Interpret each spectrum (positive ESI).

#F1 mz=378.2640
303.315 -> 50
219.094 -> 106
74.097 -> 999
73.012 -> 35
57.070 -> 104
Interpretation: The ion is C22H36NO4+. Eluted at 8.5 min.
Structure candidates for C22H35NO4 [M+H]+, most likely first: p-nitrophenyl palmitate, CCCCCCCCCCCCCCCC(=O)Oc1ccc([N+](=O)[O-])cc1: 0.08 | pentadecyl 4-nitrobenzoate, CCCCCCCCCCCCCCCOC(=O)c1ccc([N+](=O)[O-])cc1: 0.03 | not listed: 0.89
Fragment ions: 57.070: C4H9+ | 74.097: C4H12N+

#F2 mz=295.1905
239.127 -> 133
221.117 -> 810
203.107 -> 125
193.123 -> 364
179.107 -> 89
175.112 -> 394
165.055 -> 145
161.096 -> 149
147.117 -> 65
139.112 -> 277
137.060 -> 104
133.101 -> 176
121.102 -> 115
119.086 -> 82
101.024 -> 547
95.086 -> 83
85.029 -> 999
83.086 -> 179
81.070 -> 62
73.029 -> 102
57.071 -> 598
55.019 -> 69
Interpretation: The ion is C17H27O4+. Eluted at 9.1 min.
Fragment ions: 55.019: C3H3O+ | 57.071: C4H9+ | 73.029: C3H5O2+ | 81.070: C6H9+ | 83.086: C6H11+ | 85.029: C4H5O2+ | 95.086: C7H11+ | 101.024: C4H5O3+ loss of C13H22O | 119.086: C9H11+ loss of C8H16O4 | 121.102: C9H13+ loss of C8H14O4 | 133.101: C10H13+ loss of C7H14O4 | 137.060: C8H9O2+ loss of C9H18O2 | 139.112: C9H15O+ loss of C8H12O3 | 147.117: C11H15+ loss of C6H12O4 | 161.096: C11H13O+ loss of C6H14O3 | 165.055: C9H9O3+ loss of C8H18O | 175.112: C12H15O+ loss of C5H12O3 | 179.107: C11H15O2+ loss of C6H12O2 | 193.123: C12H17O2+ loss of C5H10O2 | 221.117: C13H17O3+ loss of C4H10O

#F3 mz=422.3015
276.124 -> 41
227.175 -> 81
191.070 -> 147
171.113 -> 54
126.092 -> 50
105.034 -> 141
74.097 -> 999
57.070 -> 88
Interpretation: Formula C23H39N3O4 ([M+H]+), rings plus double bonds: 6. No structure assigned. Eluted at 8.9 min.
Fragment ions: 57.070: C4H9+ | 74.097: C4H12N+ | 105.034: C7H5O+ | 126.092: C7H12NO+ | 171.113: C8H15N2O2+ | 191.070: C11H11O3+

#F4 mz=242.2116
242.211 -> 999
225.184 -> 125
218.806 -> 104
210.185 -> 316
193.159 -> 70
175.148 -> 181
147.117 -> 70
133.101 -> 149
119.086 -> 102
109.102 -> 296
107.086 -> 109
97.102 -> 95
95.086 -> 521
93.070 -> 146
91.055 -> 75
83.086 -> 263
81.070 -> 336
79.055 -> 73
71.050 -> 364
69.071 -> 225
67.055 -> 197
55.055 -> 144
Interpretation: The ion is C14H28NO2+. Eluted at 8.7 min.
Fragment ions: 55.055: C4H7+ loss of C10H21NO2 | 67.055: C5H7+ loss of C9H21NO2 | 69.071: C5H9+ loss of C9H19NO2 | 71.050: C4H7O+ loss of C10H21NO | 79.055: C6H7+ loss of C8H21NO2 | 81.070: C6H9+ loss of C8H19NO2 | 83.086: C6H11+ loss of C8H17NO2 | 91.055: C7H7+ loss of C7H21NO2 | 93.070: C7H9+ loss of C7H19NO2 | 95.086: C7H11+ loss of C7H17NO2 | 97.102: C7H13+ loss of C7H15NO2 | 107.086: C8H11+ loss of C6H17NO2 | 109.102: C8H13+ loss of C6H15NO2 | 119.086: C9H11+ loss of C5H17NO2 | 133.101: C10H13+ loss of C4H15NO2 | 147.117: C11H15+ loss of C3H13NO2 | 175.148: C13H19+ loss of CH9NO2 | 193.159: C13H21O+ loss of CH7NO | 242.211: C14H28NO2+ precursor

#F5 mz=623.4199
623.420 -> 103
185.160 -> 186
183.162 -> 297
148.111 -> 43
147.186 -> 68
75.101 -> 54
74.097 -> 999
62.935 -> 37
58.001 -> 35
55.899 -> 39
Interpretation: Unassigned. Eluted at 8.3 min.

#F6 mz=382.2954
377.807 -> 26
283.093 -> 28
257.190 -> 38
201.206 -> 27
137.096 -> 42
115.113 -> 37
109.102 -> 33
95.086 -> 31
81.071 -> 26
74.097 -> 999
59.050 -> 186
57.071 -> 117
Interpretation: The ion is C22H40NO4+. Eluted at 9.1 min.
Fragment ions: 57.071: C4H9+ | 59.050: C3H7O+ | 74.097: C4H12N+ | 137.096: C9H13O+

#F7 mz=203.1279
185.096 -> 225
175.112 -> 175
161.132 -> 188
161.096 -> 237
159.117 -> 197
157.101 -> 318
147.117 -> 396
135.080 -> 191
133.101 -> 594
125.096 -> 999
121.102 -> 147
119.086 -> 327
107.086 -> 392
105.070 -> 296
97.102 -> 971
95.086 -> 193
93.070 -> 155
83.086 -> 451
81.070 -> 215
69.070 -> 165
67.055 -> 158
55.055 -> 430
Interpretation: C10H19O4+; most likely C10H18O4 as [M+H]+. No structure assigned. Eluted at 8.6 min.
Structure candidates for C10H18O4 [M+H]+, most likely first: COC(=O)CCCCCCCC(=O)O: 0.30 | Sebacic acid, O=C(O)CCCCCCCCC(=O)O: 0.15 | not listed: 0.55
Fragment ions: 55.055: C4H7+ loss of C6H12O4 | 67.055: C5H7+ loss of C5H12O4 | 69.070: C5H9+ loss of C5H10O4 | 81.070: C6H9+ loss of C4H10O4 | 83.086: C6H11+ loss of C4H8O4 | 93.070: C7H9+ loss of C3H10O4 | 95.086: C7H11+ loss of C3H8O4 | 97.102: C7H13+ loss of C3H6O4 | 105.070: C8H9+ loss of C2H10O4 | 107.086: C8H11+ loss of C2H8O4 | 119.086: C9H11+ loss of CH8O4 | 121.102: C9H13+ loss of CH6O4 | 125.096: C8H13O+ loss of C2H6O3 | 135.080: C9H11O+ loss of CH8O3

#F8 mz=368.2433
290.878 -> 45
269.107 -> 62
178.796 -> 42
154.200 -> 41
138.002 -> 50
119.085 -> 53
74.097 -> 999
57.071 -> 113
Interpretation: The ion is C20H34NO5+. Eluted at 8.6 min.
Fragment ions: 57.071: C4H9+ | 119.085: C9H11+

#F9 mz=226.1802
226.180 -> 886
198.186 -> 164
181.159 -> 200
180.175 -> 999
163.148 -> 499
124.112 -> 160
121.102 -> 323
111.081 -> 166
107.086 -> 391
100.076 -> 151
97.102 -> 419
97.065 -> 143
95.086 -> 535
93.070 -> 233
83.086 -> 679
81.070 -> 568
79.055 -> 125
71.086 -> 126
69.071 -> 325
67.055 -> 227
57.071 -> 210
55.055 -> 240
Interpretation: The ion is C13H24NO2+. Eluted at 8.4 min.
Fragment ions: 55.055: C4H7+ loss of C9H17NO2 | 57.071: C4H9+ loss of C9H15NO2 | 67.055: C5H7+ loss of C8H17NO2 | 69.071: C5H9+ loss of C8H15NO2 | 71.086: C5H11+ loss of C8H13NO2 | 79.055: C6H7+ loss of C7H17NO2 | 81.070: C6H9+ loss of C7H15NO2 | 83.086: C6H11+ loss of C7H13NO2 | 93.070: C7H9+ loss of C6H15NO2 | 95.086: C7H11+ loss of C6H13NO2 | 97.065: C6H9O+ loss of C7H15NO | 97.102: C7H13+ loss of C6H11NO2 | 100.076: C5H10NO+ loss of C8H14O | 107.086: C8H11+ loss of C5H13NO2 | 111.081: C7H11O+ loss of C6H13NO | 121.102: C9H13+ loss of C4H11NO2 | 124.112: C8H14N+ loss of C5H10O2 | 163.148: C12H19+ loss of CH5NO2 | 180.175: C12H22N+ loss of CH2O2 | 181.159: C12H21O+ loss of CH3NO | 198.186: C12H24NO+ loss of CO | 226.180: C13H24NO2+ precursor

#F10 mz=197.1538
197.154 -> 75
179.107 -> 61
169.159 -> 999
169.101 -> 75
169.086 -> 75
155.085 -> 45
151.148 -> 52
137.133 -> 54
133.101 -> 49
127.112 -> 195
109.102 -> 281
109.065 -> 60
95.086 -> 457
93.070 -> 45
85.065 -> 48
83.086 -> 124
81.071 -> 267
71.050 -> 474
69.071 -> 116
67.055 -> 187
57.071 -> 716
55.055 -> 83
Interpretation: The ion is C12H21O2+. Eluted at 8.8 min.
Fragment ions: 55.055: C4H7+ loss of C8H14O2 | 57.071: C4H9+ loss of C8H12O2 | 67.055: C5H7+ loss of C7H14O2 | 69.071: C5H9+ loss of C7H12O2 | 71.050: C4H7O+ loss of C8H14O | 81.071: C6H9+ loss of C6H12O2 | 83.086: C6H11+ loss of C6H10O2 | 85.065: C5H9O+ loss of C7H12O | 93.070: C7H9+ loss of C5H12O2 | 95.086: C7H11+ loss of C5H10O2 | 109.065: C7H9O+ loss of C5H12O | 109.102: C8H13+ loss of C4H8O2 | 127.112: C8H15O+ loss of C4H6O | 133.101: C10H13+ loss of C2H8O2 | 137.133: C10H17+ loss of C2H4O2 | 151.148: C11H19+ loss of CH2O2 | 169.159: C11H21O+ loss of CO | 197.154: C12H21O2+ precursor

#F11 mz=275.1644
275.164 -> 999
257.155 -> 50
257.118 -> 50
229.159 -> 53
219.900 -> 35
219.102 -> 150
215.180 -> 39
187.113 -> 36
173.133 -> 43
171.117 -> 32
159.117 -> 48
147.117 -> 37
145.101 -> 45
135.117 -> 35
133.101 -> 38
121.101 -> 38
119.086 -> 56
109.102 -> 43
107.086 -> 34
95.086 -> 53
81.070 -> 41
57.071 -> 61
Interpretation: The ion is C17H23O3+. Eluted at 9.1 min.
Fragment ions: 57.071: C4H9+ | 81.070: C6H9+ loss of C11H14O3 | 95.086: C7H11+ loss of C10H12O3 | 107.086: C8H11+ loss of C9H12O3 | 109.102: C8H13+ loss of C9H10O3 | 119.086: C9H11+ loss of C8H12O3 | 121.101: C9H13+ loss of C8H10O3 | 133.101: C10H13+ loss of C7H10O3 | 135.117: C10H15+ loss of C7H8O3 | 145.101: C11H13+ loss of C6H10O3 | 147.117: C11H15+ loss of C6H8O3 | 159.117: C12H15+ loss of C5H8O3 | 171.117: C13H15+ loss of C4H8O3 | 173.133: C13H17+ loss of C4H6O3 | 187.113: C13H15O+ loss of C4H8O2 | 219.102: C13H15O3+ loss of C4H8 | 229.159: C16H21O+ loss of CH2O2 | 257.155: C17H21O2+ loss of H2O | 275.164: C17H23O3+ precursor

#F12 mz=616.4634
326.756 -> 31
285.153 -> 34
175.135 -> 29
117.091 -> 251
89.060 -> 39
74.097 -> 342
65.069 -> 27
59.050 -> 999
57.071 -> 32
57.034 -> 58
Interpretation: The ion is C30H66NO11+. Class: Organooxygen compounds. Eluted at 8.3 min.
Fragment ions: 57.034: C3H5O+ | 59.050: C3H7O+ | 117.091: C6H13O2+

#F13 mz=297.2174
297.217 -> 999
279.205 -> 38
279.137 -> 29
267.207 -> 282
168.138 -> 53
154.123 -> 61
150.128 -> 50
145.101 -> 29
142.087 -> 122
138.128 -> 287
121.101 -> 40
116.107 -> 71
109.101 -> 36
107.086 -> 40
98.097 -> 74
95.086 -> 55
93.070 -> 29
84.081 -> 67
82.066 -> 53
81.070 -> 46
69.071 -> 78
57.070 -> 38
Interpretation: The ion is C16H29N2O3+. Eluted at 9.1 min.
Fragment ions: 57.070: C4H9+ | 69.071: C5H9+ | 81.070: C6H9+ | 82.066: C5H8N+ | 84.081: C5H10N+ | 93.070: C7H9+ | 95.086: C7H11+ | 98.097: C6H12N+ loss of C10H17NO3 | 107.086: C8H11+ loss of C8H18N2O3 | 109.101: C8H13+ loss of C8H16N2O3 | 116.107: C6H14NO+ loss of C10H15NO2 | 121.101: C9H13+ loss of C7H16N2O3 | 138.128: C9H16N+ loss of C7H13NO3 | 142.087: C7H12NO2+ loss of C9H17NO | 145.101: C11H13+ loss of C5H16N2O3 | 150.128: C10H16N+ loss of C6H13NO3 | 154.123: C9H16NO+ loss of C7H13NO2 | 168.138: C10H18NO+ loss of C6H11NO2 | 267.207: C15H27N2O2+ loss of CH2O | 297.217: C16H29N2O3+ precursor

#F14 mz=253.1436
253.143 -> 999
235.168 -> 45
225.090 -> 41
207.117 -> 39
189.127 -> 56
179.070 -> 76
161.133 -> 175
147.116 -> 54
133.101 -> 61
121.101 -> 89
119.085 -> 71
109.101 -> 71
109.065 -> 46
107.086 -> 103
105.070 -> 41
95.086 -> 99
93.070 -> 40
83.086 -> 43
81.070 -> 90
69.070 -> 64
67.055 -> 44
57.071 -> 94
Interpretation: The ion is C14H21O4+. Eluted at 8.5 min.
Fragment ions: 57.071: C4H9+ loss of C10H12O4 | 67.055: C5H7+ loss of C9H14O4 | 69.070: C5H9+ loss of C9H12O4 | 81.070: C6H9+ loss of C8H12O4 | 83.086: C6H11+ loss of C8H10O4 | 93.070: C7H9+ loss of C7H12O4 | 95.086: C7H11+ loss of C7H10O4 | 105.070: C8H9+ loss of C6H12O4 | 107.086: C8H11+ loss of C6H10O4 | 109.065: C7H9O+ loss of C7H12O3 | 109.101: C8H13+ loss of C6H8O4 | 119.085: C9H11+ loss of C5H10O4 | 121.101: C9H13+ loss of C5H8O4 | 133.101: C10H13+ loss of C4H8O4 | 161.133: C12H17+ loss of C2H4O4 | 179.070: C10H11O3+ loss of C4H10O | 253.143: C14H21O4+ precursor

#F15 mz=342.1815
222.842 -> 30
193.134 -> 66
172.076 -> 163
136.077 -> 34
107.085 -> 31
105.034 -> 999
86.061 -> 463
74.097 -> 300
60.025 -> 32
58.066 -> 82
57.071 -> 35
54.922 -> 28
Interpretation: Formula C19H23N3O3 ([M+H]+), rings plus double bonds: 10. No structure assigned. Eluted at 8.5 min.
Fragment ions: 58.066: C3H8N+ | 74.097: C4H12N+ | 86.061: C4H8NO+ | 105.034: C7H5O+ | 172.076: C11H10NO+ loss of C8H14N2O2 | 193.134: C11H17N2O+ loss of C8H7NO2

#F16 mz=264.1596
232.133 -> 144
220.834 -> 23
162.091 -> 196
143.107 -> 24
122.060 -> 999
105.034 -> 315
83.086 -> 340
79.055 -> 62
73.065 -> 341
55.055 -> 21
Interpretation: C15H22NO3+; most likely C15H21NO3 as [M+H]+. No structure assigned. Eluted at 8.5 min.
Structure candidates for C15H21NO3 [M+H]+, most likely first: COC(=O)C(C)(C)C(C)(C)NC(=O)c1ccccc1 (in silico): 0.19 | not listed: 0.81
Fragment ions: 73.065: C4H9O+ loss of C11H13NO2 | 79.055: C6H7+ loss of C9H15NO3 | 83.086: C6H11+ loss of C9H11NO3 | 105.034: C7H5O+ loss of C8H17NO2 | 122.060: C7H8NO+ loss of C8H14O2 | 162.091: C10H12NO+ loss of C5H10O2 | 232.133: C14H18NO2+ loss of CH4O

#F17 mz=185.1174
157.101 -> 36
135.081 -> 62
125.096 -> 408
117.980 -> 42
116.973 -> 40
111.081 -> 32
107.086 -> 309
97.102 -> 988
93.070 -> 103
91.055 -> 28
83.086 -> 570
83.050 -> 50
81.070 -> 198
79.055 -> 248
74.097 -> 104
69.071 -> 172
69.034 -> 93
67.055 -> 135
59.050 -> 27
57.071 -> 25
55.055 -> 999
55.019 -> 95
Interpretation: The ion is C10H17O3+. Eluted at 8.5 min.
Structure candidates for C10H18O4 [M+H-H2O]+, most likely first: COC(=O)CCCCCCCC(=O)O: 0.22 | Sebacic acid, O=C(O)CCCCCCCCC(=O)O: 0.04 | not listed: 0.74
Fragment ions: 55.019: C3H3O+ loss of C7H14O2 | 55.055: C4H7+ loss of C6H10O3 | 67.055: C5H7+ loss of C5H10O3 | 69.034: C4H5O+ loss of C6H12O2 | 69.071: C5H9+ loss of C5H8O3 | 79.055: C6H7+ loss of C4H10O3 | 81.070: C6H9+ loss of C4H8O3 | 83.050: C5H7O+ loss of C5H10O2 | 83.086: C6H11+ loss of C4H6O3 | 93.070: C7H9+ loss of C3H8O3 | 97.102: C7H13+ loss of C3H4O3 | 107.086: C8H11+ loss of C2H6O3 | 125.096: C8H13O+ loss of C2H4O2 | 135.081: C9H11O+ loss of CH6O2

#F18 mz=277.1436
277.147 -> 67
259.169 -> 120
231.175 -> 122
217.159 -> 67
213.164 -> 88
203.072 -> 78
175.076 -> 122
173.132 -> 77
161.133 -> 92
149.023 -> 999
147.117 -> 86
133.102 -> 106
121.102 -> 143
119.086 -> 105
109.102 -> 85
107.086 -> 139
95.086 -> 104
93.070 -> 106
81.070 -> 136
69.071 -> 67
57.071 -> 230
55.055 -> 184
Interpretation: C16H21O4+; most likely C16H20O4 as [M+H]+. No structure assigned. Eluted at 8.6 min.
Fragment ions: 55.055: C4H7+ | 57.071: C4H9+ | 69.071: C5H9+ | 81.070: C6H9+ loss of C10H12O4 | 93.070: C7H9+ loss of C9H12O4 | 95.086: C7H11+ loss of C9H10O4 | 107.086: C8H11+ loss of C8H10O4 | 109.102: C8H13+ loss of C8H8O4 | 119.086: C9H11+ loss of C7H10O4 | 121.102: C9H13+ loss of C7H8O4 | 133.102: C10H13+ loss of C6H8O4 | 147.117: C11H15+ loss of C5H6O4 | 149.023: C8H5O3+ loss of C8H16O | 161.133: C12H17+ loss of C4H4O4 | 175.076: C11H11O2+ loss of C5H10O2 | 203.072: C12H11O3+ loss of C4H10O | 277.147: C16H21O4+ precursor

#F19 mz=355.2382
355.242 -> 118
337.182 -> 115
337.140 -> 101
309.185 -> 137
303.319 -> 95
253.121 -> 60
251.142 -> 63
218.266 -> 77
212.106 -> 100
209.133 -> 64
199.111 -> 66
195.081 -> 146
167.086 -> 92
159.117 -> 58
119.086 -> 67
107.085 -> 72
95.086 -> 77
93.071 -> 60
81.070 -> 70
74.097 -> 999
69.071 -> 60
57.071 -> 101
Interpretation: The ion is C22H31N2O2+. Eluted at 8.5 min.
Fragment ions: 57.071: C4H9+ | 69.071: C5H9+ | 74.097: C4H12N+ | 81.070: C6H9+ | 93.071: C7H9+ | 95.086: C7H11+ | 107.085: C8H11+ | 119.086: C9H11+ | 159.117: C12H15+ loss of C10H16N2O2 | 167.086: C13H11+ loss of C9H20N2O2 | 195.081: C14H11O+ loss of C8H20N2O | 209.133: C16H17+ loss of C6H14N2O2 | 355.242: C22H31N2O2+ precursor

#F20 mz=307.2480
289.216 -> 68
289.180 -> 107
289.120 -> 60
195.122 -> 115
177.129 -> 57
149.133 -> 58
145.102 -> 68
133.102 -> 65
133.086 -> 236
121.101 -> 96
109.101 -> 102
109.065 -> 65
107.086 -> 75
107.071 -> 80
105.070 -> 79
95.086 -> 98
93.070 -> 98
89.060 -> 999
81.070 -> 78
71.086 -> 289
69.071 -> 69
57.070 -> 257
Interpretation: C16H35O5+; most likely C16H34O5 as [M+H]+. No structure assigned. Eluted at 8.9 min.
Structure candidates for C16H34O5 [M+H]+, most likely first: CCCCCCCCOCCOCCOCCOCCO: 0.12 | not listed: 0.88
Fragment ions: 57.070: C4H9+ | 69.071: C5H9+ | 71.086: C5H11+ | 81.070: C6H9+ | 89.060: C4H9O2+ | 93.070: C7H9+ | 95.086: C7H11+ | 105.070: C8H9+ | 107.071: C4H11O3+ | 107.086: C8H11+ | 109.065: C7H9O+ loss of C9H26O4 | 109.101: C8H13+ loss of C8H22O5 | 121.101: C9H13+ loss of C7H22O5 | 133.086: C6H13O3+ loss of C10H22O2 | 133.102: C10H13+ loss of C6H22O5 | 145.102: C11H13+ loss of C5H22O5 | 149.133: C11H17+ loss of C5H18O5

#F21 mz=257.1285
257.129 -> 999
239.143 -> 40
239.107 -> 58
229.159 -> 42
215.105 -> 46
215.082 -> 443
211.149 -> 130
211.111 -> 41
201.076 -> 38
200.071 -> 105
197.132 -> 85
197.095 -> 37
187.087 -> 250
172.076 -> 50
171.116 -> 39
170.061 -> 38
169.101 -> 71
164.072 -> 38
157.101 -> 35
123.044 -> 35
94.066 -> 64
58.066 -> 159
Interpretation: The ion is C15H17N2O2+. Eluted at 8.2 min.
Fragment ions: 58.066: C3H8N+ loss of C12H9NO2 | 94.066: C6H8N+ loss of C9H9NO2 | 123.044: C7H7O2+ loss of C8H10N2 | 157.101: C12H13+ loss of C3H4N2O2 | 164.072: C9H10NO2+ loss of C6H7N | 169.101: C13H13+ loss of C2H4N2O2 | 170.061: C11H8NO+ loss of C4H9NO | 171.116: C13H15+ loss of C2H2N2O2 | 172.076: C11H10NO+ loss of C4H7NO | 187.087: C11H11N2O+ loss of C4H6O | 200.071: C12H10NO2+ loss of C3H7N | 215.082: C12H11N2O2+ loss of C3H6 | 257.129: C15H17N2O2+ precursor

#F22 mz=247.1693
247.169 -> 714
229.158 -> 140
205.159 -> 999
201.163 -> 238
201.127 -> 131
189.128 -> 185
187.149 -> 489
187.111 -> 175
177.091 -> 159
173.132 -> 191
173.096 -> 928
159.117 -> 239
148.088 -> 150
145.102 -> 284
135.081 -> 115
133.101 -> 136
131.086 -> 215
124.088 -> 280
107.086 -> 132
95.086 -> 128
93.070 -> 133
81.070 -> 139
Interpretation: The ion is C16H23O2+. Eluted at 8.6 min.
Fragment ions: 81.070: C6H9+ loss of C10H14O2 | 93.070: C7H9+ loss of C9H14O2 | 95.086: C7H11+ loss of C9H12O2 | 107.086: C8H11+ loss of C8H12O2 | 131.086: C10H11+ loss of C6H12O2 | 133.101: C10H13+ loss of C6H10O2 | 135.081: C9H11O+ loss of C7H12O | 145.102: C11H13+ loss of C5H10O2 | 159.117: C12H15+ loss of C4H8O2 | 173.096: C12H13O+ loss of C4H10O | 173.132: C13H17+ loss of C3H6O2 | 177.091: C11H13O2+ loss of C5H10 | 187.149: C14H19+ loss of C2H4O2 | 189.128: C13H17O+ loss of C3H6O | 201.127: C14H17O+ loss of C2H6O | 205.159: C14H21O+ loss of C2H2O | 247.169: C16H23O2+ precursor

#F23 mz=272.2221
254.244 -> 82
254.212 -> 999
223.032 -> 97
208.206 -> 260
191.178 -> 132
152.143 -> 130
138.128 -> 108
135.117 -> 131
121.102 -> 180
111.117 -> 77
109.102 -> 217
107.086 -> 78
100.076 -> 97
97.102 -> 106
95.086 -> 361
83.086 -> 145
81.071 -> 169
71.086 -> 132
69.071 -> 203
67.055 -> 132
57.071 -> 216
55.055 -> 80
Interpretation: C15H30NO3+; most likely C15H29NO3 as [M+H]+. No structure assigned. Eluted at 8.2 min.
Structure candidates for C15H29NO3 [M+H]+, most likely first: 15-amino-15-oxopentadecanoic acid, NC(=O)CCCCCCCCCCCCCC(=O)O (in silico): 0.16 | not listed: 0.84
Fragment ions: 55.055: C4H7+ | 57.071: C4H9+ | 67.055: C5H7+ | 69.071: C5H9+ | 71.086: C5H11+ | 81.071: C6H9+ loss of C9H21NO3 | 83.086: C6H11+ loss of C9H19NO3 | 95.086: C7H11+ loss of C8H19NO3 | 97.102: C7H13+ loss of C8H17NO3 | 100.076: C5H10NO+ loss of C10H20O2 | 107.086: C8H11+ loss of C7H19NO3 | 109.102: C8H13+ loss of C7H17NO3 | 111.117: C8H15+ loss of C7H15NO3 | 121.102: C9H13+ loss of C6H17NO3 | 135.117: C10H15+ loss of C5H15NO3 | 138.128: C9H16N+ loss of C6H14O3 | 152.143: C10H18N+ loss of C5H12O3 | 208.206: C14H26N+ loss of CH2O2 + H2O | 254.212: C15H28NO2+ loss of H2O

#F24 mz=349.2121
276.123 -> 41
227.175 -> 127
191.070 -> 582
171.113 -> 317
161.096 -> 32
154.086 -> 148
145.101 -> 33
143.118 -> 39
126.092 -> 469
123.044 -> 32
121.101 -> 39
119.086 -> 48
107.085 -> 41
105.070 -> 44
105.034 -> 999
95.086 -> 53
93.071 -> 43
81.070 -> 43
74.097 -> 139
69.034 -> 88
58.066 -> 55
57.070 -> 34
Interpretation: C19H29N2O4+; most likely C19H28N2O4 as [M+H]+. No structure assigned. Eluted at 8.9 min.
Fragment ions: 58.066: C3H8N+ | 69.034: C4H5O+ | 74.097: C4H12N+ | 81.070: C6H9+ | 93.071: C7H9+ | 95.086: C7H11+ | 105.034: C7H5O+ | 105.070: C8H9+ | 107.085: C8H11+ | 119.086: C9H11+ | 126.092: C7H12NO+ | 154.086: C8H12NO2+ loss of C11H17NO2 | 171.113: C8H15N2O2+ loss of C11H14O2 | 191.070: C11H11O3+ loss of C8H18N2O | 227.175: C12H23N2O2+ loss of C7H6O2

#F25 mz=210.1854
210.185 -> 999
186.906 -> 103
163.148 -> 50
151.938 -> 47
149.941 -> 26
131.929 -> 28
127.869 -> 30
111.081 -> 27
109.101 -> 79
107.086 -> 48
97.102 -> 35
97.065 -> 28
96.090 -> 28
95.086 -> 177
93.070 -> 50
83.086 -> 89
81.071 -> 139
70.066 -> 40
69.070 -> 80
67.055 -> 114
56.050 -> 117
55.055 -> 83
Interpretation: The ion is C13H24NO+. Eluted at 8.4 min.
Structure candidates for C13H25NO2 [M+H-H2O]+, most likely first: 13-aminotridec-8-enoic acid, NCCCCC=CCCCCCCC(=O)O: 0.10 | not listed: 0.90
Fragment ions: 55.055: C4H7+ loss of C9H17NO | 56.050: C3H6N+ loss of C10H18O | 67.055: C5H7+ loss of C8H17NO | 69.070: C5H9+ loss of C8H15NO | 70.066: C4H8N+ loss of C9H16O | 81.071: C6H9+ loss of C7H15NO | 83.086: C6H11+ loss of C7H13NO | 93.070: C7H9+ loss of C6H15NO | 95.086: C7H11+ loss of C6H13NO | 97.065: C6H9O+ loss of C7H15N | 97.102: C7H13+ loss of C6H11NO | 107.086: C8H11+ loss of C5H13NO | 109.101: C8H13+ loss of C5H11NO | 111.081: C7H11O+ loss of C6H13N | 163.148: C12H19+ loss of CH5NO | 210.185: C13H24NO+ precursor

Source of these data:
Source given for the study: environmental samples
MS platform: Q Exactive HF
Preparation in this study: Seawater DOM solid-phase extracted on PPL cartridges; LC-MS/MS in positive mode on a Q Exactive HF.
Extract: PPL solid-phase extraction
Material: seawater dissolved organic matter
Setting: ocean cast 43
Method: LC-MS/MS positive mode, Q Exactive HF
Dataset: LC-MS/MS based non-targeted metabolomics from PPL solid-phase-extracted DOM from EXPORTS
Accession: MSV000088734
